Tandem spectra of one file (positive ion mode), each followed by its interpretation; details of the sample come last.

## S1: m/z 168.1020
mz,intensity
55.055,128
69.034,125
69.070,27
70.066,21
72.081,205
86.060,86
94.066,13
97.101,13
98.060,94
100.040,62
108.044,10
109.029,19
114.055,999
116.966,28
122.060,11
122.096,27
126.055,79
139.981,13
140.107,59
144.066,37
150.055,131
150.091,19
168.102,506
Ion formula C9H14NO2+; adduct and structure open. Elutes at 2.6 min.
Peak formulas, by exact mass: 168.102 = C9H14NO2+ precursor; 140.107 = C8H14NO+ (loss of CO); 126.055 = C6H8NO2+ (loss of C3H6); 114.055 = C5H8NO2+ (loss of C4H6); 100.040 = C4H6NO2+ (loss of C5H8); 98.060 = C5H8NO+ (loss of C4H6O); 86.060 = C4H8NO+ (loss of C5H6O); 72.081 = C4H10N+ (loss of C5H4O2); 69.034 = C4H5O+ (loss of C5H9NO); 55.055 = C4H7+ (loss of C5H7NO2)
Chance of each structure for C9H15NO3 [M+H-H2O]+: 0.13 1-(2-hydroxybutyl)-3-methylpyrrolidine-2,5-dione, CCC(O)CN1C(=O)CC(C)C1=O; 0.03 CC1CC(=O)N(C(C)(C)CO)C1=O; 0.84 none of these

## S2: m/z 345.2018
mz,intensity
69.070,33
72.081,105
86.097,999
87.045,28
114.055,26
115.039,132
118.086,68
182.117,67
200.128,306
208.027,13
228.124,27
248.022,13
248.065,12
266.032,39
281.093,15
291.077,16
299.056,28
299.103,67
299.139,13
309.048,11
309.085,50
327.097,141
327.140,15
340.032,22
Ion C16H29N2O6+, likely [M+H]+ of C16H28N2O6; structure open. Likely class: Carboxylic acids and derivatives. Elutes at 2.6 min.
Peak formulas, by exact mass: 200.128 = C10H18NO3+ (loss of C6H11NO3); 118.086 = C5H12NO2+; 115.039 = C5H7O3+; 86.097 = C5H12N+; 72.081 = C4H10N+

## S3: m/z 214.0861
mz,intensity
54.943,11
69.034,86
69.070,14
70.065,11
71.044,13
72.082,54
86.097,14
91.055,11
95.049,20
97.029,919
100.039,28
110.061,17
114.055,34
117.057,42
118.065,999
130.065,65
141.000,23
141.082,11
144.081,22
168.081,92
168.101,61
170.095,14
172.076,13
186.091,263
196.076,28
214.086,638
Ion formula C13H12NO2+; adduct and structure open. Elutes at 2.6 min.
Peak formulas, by exact mass: 214.086 = C13H12NO2+ precursor; 186.091 = C12H12NO+ (loss of CO); 168.081 = C12H10N+ (loss of CH2O2); 130.065 = C9H8N+ (loss of C4H4O2); 118.065 = C8H8N+ (loss of C5H4O2); 97.029 = C5H5O2+ (loss of C8H7N); 69.034 = C4H5O+ (loss of C9H7NO)

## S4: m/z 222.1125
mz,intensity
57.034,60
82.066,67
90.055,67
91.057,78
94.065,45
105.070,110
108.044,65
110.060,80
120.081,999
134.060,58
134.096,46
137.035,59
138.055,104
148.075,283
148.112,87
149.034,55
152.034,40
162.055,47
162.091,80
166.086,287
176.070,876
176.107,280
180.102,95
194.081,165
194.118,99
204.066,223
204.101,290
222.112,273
Ion C12H16NO3+, likely [M+H]+ of C12H15NO3; structure open. Likely class: Carboxylic acids and derivatives. Elutes at 2.6 min.
Peak formulas, by exact mass: 222.112 = C12H16NO3+ precursor; 194.118 = C11H16NO2+ (loss of CO); 180.102 = C10H14NO2+ (loss of C2H2O); 176.107 = C11H14NO+ (loss of CH2O2); 176.070 = C10H10NO2+ (loss of C2H6O); 166.086 = C9H12NO2+ (loss of C3H4O); 162.091 = C10H12NO+ (loss of C2H4O2); 162.055 = C9H8NO2+ (loss of C3H8O); 148.112 = C10H14N+ (loss of C2H2O3); 148.075 = C9H10NO+ (loss of C3H6O2); 138.055 = C7H8NO2+ (loss of C5H8O); 134.096 = C9H12N+ (loss of C3H4O3); 134.060 = C8H8NO+ (loss of C4H8O2); 120.081 = C8H10N+ (loss of C4H6O3); 110.060 = C6H8NO+ (loss of C6H8O2); 108.044 = C6H6NO+ (loss of C6H10O2); 105.070 = C8H9+ (loss of C4H7NO3); 94.065 = C6H8N+ (loss of C6H8O3); 90.055 = C3H8NO2+ (loss of C9H8O); 82.066 = C5H8N+ (loss of C7H8O3); 57.034 = C3H5O+ (loss of C9H11NO2)
Chance of each structure for C12H15NO3 [M+H]+: 0.19 3-phenyl-2-(propanoylamino)propanoic acid, CCC(=O)NC(Cc1ccccc1)C(=O)O; 0.81 none of these

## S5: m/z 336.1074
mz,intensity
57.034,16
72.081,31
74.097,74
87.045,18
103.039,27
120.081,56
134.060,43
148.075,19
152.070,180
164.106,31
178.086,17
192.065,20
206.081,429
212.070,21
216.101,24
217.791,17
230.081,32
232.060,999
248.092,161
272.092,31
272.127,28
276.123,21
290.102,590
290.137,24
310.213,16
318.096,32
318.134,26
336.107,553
Ion C16H18NO7+, likely [M+H]+ of C16H17NO7; structure open. Elutes at 2.6 min.
Peak formulas, by exact mass: 336.107 = C16H18NO7+ precursor; 290.102 = C15H16NO5+ (loss of CH2O2); 248.092 = C13H14NO4+ (loss of C3H4O3); 232.060 = C12H10NO4+ (loss of C4H8O3); 206.081 = C11H12NO3+ (loss of C5H6O4); 152.070 = C8H10NO2+ (loss of C8H8O5); 134.060 = C8H8NO+; 120.081 = C8H10N+; 74.097 = C4H12N+

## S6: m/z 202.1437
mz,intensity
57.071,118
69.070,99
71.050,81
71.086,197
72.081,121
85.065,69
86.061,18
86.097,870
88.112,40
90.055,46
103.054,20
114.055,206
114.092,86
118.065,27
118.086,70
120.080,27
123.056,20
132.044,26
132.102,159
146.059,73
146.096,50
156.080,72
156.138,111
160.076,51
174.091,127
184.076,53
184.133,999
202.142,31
Ion C10H20NO3+, likely [M+H]+ of C10H19NO3; structure open. Elutes at 2.6 min.
Peak formulas, by exact mass: 202.142 = C10H20NO3+ precursor; 184.133 = C10H18NO2+ (loss of H2O); 156.138 = C9H18NO+ (loss of CH2O2); 132.102 = C6H14NO2+ (loss of C4H6O); 118.086 = C5H12NO2+ (loss of C5H8O); 114.092 = C6H12NO+ (loss of C4H8O2); 114.055 = C5H8NO2+ (loss of C5H12O); 90.055 = C3H8NO2+ (loss of C7H12O); 86.097 = C5H12N+ (loss of C5H8O3); 85.065 = C5H9O+ (loss of C5H11NO2); 72.081 = C4H10N+ (loss of C6H10O3); 71.086 = C5H11+ (loss of C5H9NO3); 71.050 = C4H7O+ (loss of C6H13NO2); 69.070 = C5H9+ (loss of C5H11NO3); 57.071 = C4H9+ (loss of C6H11NO3)

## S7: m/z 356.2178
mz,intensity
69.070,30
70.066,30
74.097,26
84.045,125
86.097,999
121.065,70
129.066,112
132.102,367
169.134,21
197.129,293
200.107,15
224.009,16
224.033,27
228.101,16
Ion formula C17H30N3O5+; adduct and structure open. Elutes at 2.7 min.
Peak formulas, by exact mass: 197.129 = C10H17N2O2+ (loss of C7H13NO3); 132.102 = C6H14NO2+; 129.066 = C5H9N2O2+; 121.065 = C8H9O+; 86.097 = C5H12N+; 84.045 = C4H6NO+

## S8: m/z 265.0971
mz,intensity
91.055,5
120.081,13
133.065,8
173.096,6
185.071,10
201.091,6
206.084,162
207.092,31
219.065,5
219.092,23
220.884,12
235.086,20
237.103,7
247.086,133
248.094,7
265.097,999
Ion formula C16H13N2O2+; adduct and structure open. Elutes at 2.7 min.
Peak formulas, by exact mass: 265.097 = C16H13N2O2+ precursor; 247.086 = C16H11N2O+ (loss of H2O); 237.103 = C15H13N2O+ (loss of CO); 219.092 = C15H11N2+ (loss of CH2O2); 207.092 = C14H11N2+ (loss of C2H2O2); 206.084 = C14H10N2+•; 185.071 = C11H9N2O+ (loss of C5H4O); 133.065 = C9H9O+ (loss of C7H4N2O)

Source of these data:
The study covers: Botrytis cinerea, Bacillus subtilis
Mass spectrometer: Q Exactive HF
Method: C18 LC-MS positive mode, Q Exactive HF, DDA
Study: Botrytis-Bacillus - Interaction
